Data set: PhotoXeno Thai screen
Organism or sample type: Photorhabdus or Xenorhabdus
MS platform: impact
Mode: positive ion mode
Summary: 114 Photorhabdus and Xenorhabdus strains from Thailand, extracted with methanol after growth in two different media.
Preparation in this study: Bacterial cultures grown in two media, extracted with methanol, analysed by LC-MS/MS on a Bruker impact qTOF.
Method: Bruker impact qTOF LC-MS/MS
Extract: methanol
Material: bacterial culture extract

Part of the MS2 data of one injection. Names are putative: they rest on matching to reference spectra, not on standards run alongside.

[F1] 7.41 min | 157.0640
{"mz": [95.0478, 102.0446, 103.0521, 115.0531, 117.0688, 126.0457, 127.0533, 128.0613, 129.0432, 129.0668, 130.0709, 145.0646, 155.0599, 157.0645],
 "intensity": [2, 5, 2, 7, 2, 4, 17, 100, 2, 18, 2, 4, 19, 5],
 "ion": ["", "", "", "C9H7+ loss of C2H2O", "", "", "C10H7+ loss of CH2O", "", "", "", "", "", "", ""]}
Call: Composition C11H9O+; not identified further. (p = 1.00)

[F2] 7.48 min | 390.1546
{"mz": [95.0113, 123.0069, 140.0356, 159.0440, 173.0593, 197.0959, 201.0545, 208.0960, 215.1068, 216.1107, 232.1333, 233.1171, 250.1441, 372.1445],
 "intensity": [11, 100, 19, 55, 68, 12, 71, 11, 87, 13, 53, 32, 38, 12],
 "ion": ["C5H3O2+", "", "", "C10H7O2+", "C11H9O2+", "C14H13O+ loss of C6H11NO6", "C12H9O3+ loss of C8H15NO4", "C11H14NO3+ loss of C9H10O4", "C14H15O2+ loss of C6H9NO5", "", "C14H18NO2+ loss of C6H6O5", "C14H17O3+ loss of C6H7NO4", "C14H20NO3+ loss of C6H4O4", "C20H22NO6+ loss of H2O"]}
Call: Ion C20H24NO7+, likely [M+H]+ of C20H23NO7; structure open. (p = 0.97).
Ranked candidates for C20H23NO7 [M+H]+: AI-77-F, CC(C)CC(NC(=O)C(O)C1C=CC(=O)O1)C1Cc2cccc(O)c2C(=O)O1: 24%; CC(C)CC(NC(=O)C=C1C=CC(=O)O1)C(O)Cc1cccc(O)c1C(=O)O (in silico): 3%; not listed: 73%

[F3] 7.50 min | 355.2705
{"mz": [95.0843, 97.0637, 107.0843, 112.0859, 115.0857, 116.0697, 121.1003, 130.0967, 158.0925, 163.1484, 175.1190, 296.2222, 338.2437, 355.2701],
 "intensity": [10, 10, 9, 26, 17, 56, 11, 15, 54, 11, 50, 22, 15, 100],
 "ion": ["C7H11+", "C6H9O+", "C8H11+", "C5H10N3+", "C5H11N2O+", "C5H10NO2+", "C9H13+", "C5H12N3O+", "C6H12N3O2+ loss of C12H23NO", "C12H19+ loss of C6H16N4O3", "C6H15N4O2+ loss of C12H20O", "C17H30NO3+ loss of CH5N3", "C18H32N3O3+ loss of NH3", "C18H35N4O3+ (precursor)"]}
Call: Composition C18H35N4O3+; not identified further. Likely class: Carboxylic acids and derivatives. (p = 0.98)

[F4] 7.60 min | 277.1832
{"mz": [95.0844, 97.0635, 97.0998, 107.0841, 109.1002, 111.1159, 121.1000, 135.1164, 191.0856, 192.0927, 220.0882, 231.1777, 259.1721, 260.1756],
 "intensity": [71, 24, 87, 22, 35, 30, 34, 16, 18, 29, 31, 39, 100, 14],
 "ion": ["C7H11+ loss of C7H18O3S", "C6H9O+ loss of C8H20O2S", "C7H13+ loss of C7H16O3S", "C8H11+ loss of C6H18O3S", "C8H13+ loss of C6H16O3S", "C8H15+ loss of C6H14O3S", "C9H13+ loss of C5H16O3S", "C10H15+ loss of C4H14O3S", "", "", "", "C13H27OS+ loss of CH2O2", "C14H27O2S+ loss of H2O", ""]}
Call: Ion C14H29O3S+, likely [M+H]+ of C14H28O3S; structure open. (p = 0.99)

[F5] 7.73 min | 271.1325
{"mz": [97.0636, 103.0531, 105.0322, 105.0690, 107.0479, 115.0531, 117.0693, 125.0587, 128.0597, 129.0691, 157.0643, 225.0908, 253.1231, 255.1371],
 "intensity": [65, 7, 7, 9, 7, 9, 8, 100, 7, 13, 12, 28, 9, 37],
 "ion": ["C6H9O+ loss of C11H10O2", "C8H7+ loss of C9H12O3", "C7H5O+ loss of C10H14O2", "C8H9+ loss of C9H10O3", "C7H7O+ loss of C10H12O2", "C9H7+ loss of C8H12O3", "C9H9+ loss of C8H10O3", "C7H9O2+ loss of C10H10O", "", "C10H9+ loss of C7H10O3", "C11H9O+ loss of C6H10O2", "C15H13O2+ loss of C2H6O", "C17H17O2+ loss of H2O", ""]}
Call: Best ion formula, uncertain: C17H19O3+. (p = 0.82)

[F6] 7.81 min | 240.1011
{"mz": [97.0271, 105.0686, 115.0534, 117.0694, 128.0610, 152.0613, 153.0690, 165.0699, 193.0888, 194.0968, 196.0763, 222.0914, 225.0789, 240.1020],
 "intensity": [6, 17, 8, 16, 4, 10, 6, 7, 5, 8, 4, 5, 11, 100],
 "ion": ["C5H5O2+ loss of C10H9N", "C8H9+ loss of C7H5NO2", "C9H7+ loss of C6H7NO2", "C9H9+ loss of C6H5NO2", "", "", "C12H9+ loss of C3H5NO2", "C13H9+ loss of C2H5NO2", "", "C14H12N+ loss of CH2O2", "C13H10NO+ loss of C2H4O", "C15H12NO+ loss of H2O", "", "C15H14NO2+ (precursor)"]}
Call: Best ion formula, uncertain: C15H14NO2+. (p = 0.63)

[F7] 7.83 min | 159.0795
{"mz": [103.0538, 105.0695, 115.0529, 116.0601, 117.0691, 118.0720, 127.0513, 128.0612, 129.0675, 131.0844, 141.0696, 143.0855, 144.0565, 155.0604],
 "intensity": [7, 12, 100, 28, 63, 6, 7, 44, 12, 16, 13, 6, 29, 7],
 "ion": ["C8H7+ loss of C3H4O", "C8H9+ loss of C3H2O", "C9H7+ loss of C2H4O", "", "C9H9+ loss of C2H2O", "", "", "", "", "C10H11+ loss of CO", "C11H9+ loss of H2O", "", "", ""]}
Call: Composition C11H11O+; not identified further. (p = 1.00)

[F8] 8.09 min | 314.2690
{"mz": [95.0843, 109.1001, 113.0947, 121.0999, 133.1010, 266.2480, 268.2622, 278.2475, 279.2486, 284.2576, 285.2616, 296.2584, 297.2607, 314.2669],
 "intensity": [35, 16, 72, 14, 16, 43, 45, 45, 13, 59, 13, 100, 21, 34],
 "ion": ["C7H11+", "C8H13+", "C7H13O+", "C9H13+ loss of C9H23NO3", "C10H13+ loss of C8H23NO3", "C17H32NO+ loss of CH4O2", "C17H34NO+ loss of CH2O2", "C18H32NO+ loss of 2 H2O", "", "C17H34NO2+ loss of CH2O", "", "C18H34NO2+ loss of H2O", "", "C18H36NO3+ (precursor)"]}
Call: Composition C18H36NO3+; not identified further. (p = 0.93)

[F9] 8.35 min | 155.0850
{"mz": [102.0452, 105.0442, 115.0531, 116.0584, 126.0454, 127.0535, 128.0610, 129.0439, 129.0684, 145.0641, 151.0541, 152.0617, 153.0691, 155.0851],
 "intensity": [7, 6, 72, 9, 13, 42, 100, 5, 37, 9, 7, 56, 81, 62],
 "ion": ["", "", "C9H7+ loss of C3H4", "", "", "C10H7+ loss of C2H4", "", "", "C10H9+ loss of C2H2", "", "", "", "", "C12H11+ (precursor)"]}
Call: Composition C12H11+; not identified further. (p = 1.00)

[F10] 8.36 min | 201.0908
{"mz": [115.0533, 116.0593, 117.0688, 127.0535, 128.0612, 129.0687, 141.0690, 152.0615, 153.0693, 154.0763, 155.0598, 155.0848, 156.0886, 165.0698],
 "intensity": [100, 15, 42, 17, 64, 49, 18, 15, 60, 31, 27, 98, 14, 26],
 "ion": ["C9H7+ loss of C4H6O2", "", "C9H9+ loss of C4H4O2", "C10H7+ loss of C3H6O2", "", "C10H9+ loss of C3H4O2", "C11H9+ loss of C2H4O2", "", "C12H9+ loss of CH4O2", "", "", "C12H11+ loss of CH2O2", "", "C13H9+ loss of 2 H2O"]}
Call: Composition C13H13O2+; not identified further. (p = 0.93)

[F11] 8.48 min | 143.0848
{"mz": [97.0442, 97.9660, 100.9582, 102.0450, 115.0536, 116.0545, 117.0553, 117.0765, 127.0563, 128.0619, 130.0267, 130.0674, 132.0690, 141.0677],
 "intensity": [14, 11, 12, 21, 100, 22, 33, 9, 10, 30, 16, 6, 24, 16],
 "ion": ["", "", "", "", "C9H7+ loss of C2H4", "", "", "", "", "", "", "", "", ""]}
Call: Composition C11H11+; not identified further. (p = 0.94)

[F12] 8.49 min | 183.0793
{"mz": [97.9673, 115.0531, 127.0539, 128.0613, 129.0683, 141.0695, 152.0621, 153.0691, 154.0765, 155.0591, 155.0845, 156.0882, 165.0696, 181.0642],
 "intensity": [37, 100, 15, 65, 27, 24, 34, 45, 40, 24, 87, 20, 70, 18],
 "ion": ["", "C9H7+ loss of C4H4O", "C10H7+ loss of C3H4O", "", "C10H9+ loss of C3H2O", "C11H9+ loss of C2H2O", "", "C12H9+ loss of CH2O", "", "", "C12H11+ loss of CO", "", "C13H9+ loss of H2O", ""]}
Call: Composition C13H11O+; not identified further. (p = 0.99)

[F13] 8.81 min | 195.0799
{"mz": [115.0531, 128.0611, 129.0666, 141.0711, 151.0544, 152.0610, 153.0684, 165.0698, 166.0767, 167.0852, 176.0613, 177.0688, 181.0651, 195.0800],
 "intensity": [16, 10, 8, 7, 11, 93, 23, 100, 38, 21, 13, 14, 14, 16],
 "ion": ["C9H7+ loss of C5H4O", "", "", "", "C12H7+ loss of C2H4O", "", "C12H9+ loss of C2H2O", "C13H9+ loss of CH2O", "", "C13H11+ loss of CO", "", "C14H9+ loss of H2O", "C13H9O+ loss of CH2", "C14H11O+ (precursor)"]}
Call: Composition C14H11O+; not identified further. (p = 1.00)

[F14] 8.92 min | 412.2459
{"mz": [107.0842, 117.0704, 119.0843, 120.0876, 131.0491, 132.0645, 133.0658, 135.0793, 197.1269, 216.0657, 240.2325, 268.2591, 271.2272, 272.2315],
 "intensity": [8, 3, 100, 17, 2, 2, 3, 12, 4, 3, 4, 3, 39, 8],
 "ion": ["C8H11+", "", "C9H11+", "", "", "", "", "C9H11O+", "", "", "C15H30NO+ loss of C3H9O6P", "", "C16H31O3+ loss of C2H8NO4P", ""]}
Call: Composition C18H39NO7P+; not identified further. Likely class: Glycerophospholipids. (p = 1.00)

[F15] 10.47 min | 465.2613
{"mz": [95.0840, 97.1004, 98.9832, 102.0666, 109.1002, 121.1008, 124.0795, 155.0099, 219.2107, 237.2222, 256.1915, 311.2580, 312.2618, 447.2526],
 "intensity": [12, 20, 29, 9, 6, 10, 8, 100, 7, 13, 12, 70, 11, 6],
 "ion": ["C7H11+", "C7H13+", "H4O4P+", "", "C8H13+", "C9H13+", "", "C3H8O5P+", "C16H27+", "C16H29O+", "", "C19H35O3+ loss of C3H7O5P", "", "C22H40O7P+ loss of H2O"]}
Call: Composition C22H42O8P+; not identified further. Likely class: Glycerophospholipids. (p = 0.91)

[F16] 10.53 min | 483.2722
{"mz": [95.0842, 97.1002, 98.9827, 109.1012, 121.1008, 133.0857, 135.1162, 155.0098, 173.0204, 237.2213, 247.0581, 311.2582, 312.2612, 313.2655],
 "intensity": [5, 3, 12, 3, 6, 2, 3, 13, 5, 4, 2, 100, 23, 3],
 "ion": ["C7H11+", "", "H4O4P+", "", "C9H13+", "", "", "C3H8O5P+", "", "C16H29O+", "", "C19H35O3+ loss of C3H9O6P", "", ""]}
Call: Ion C22H44O9P+, likely [M+H]+ of C22H43O9P; structure open. Likely class: Glycerophospholipids. (p = 0.95)

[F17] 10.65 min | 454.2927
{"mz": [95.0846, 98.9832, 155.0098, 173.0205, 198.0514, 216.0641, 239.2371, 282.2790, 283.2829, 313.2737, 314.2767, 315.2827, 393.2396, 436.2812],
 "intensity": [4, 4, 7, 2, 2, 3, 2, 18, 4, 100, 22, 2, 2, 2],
 "ion": ["C7H11+", "", "C3H8O5P+", "", "", "", "C16H31O+", "C18H36NO+ loss of C3H9O6P", "", "C19H37O3+ loss of C2H8NO4P", "", "", "C19H38O6P+ loss of C2H7NO", ""]}
Call: Lipid LPE 16:0 (C21H44NO7P, [M+H]+), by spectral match.

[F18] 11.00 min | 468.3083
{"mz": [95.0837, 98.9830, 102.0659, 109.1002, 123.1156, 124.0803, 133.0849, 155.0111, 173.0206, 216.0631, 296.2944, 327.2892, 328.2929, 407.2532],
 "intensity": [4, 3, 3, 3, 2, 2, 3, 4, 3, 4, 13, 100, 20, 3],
 "ion": ["C7H11+", "", "", "C8H13+", "C9H15+", "", "C6H13O3+", "", "", "", "C19H38NO+ loss of C3H9O6P", "C20H39O3+ loss of C2H8NO4P", "", "C20H40O6P+ loss of C2H7NO"]}
Call: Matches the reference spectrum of LPE 17:0: C22H46NO7P, ion [M+H]+. Belongs to lysophosphatidylethanolamine.

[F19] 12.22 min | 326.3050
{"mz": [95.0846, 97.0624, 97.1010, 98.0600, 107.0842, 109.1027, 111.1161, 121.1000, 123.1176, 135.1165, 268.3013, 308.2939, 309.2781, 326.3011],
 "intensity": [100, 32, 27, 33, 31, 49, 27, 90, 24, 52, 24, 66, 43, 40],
 "ion": ["C7H11+", "C6H9O+", "C7H13+", "C5H8NO+", "C8H11+", "", "C8H15+", "C9H13+", "C9H15+", "C10H15+ loss of C10H25NO2", "C18H38N+ loss of C2H2O2", "C20H38NO+ loss of H2O", "C20H37O2+ loss of NH3", "C20H40NO2+ (precursor)"]}
Call: Best ion formula, uncertain: C20H40NO2+. (p = 0.80)

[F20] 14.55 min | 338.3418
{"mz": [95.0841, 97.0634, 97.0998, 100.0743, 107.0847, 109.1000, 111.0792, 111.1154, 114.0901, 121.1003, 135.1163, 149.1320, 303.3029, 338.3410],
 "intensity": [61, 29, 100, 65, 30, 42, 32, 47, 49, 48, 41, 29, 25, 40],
 "ion": ["C7H11+", "C6H9O+", "C7H13+", "C5H10NO+", "C8H11+", "C8H13+", "C7H11O+", "C8H15+", "C6H12NO+", "C9H13+", "C10H15+", "C11H17+ loss of C11H27NO", "C22H39+ loss of H2O + NH3", "C22H44NO+ (precursor)"]}
Call: Lipid FA 22:1 amide (C22H43NO, [M+H]+); chains and positions are not fixed. (p = 0.96)
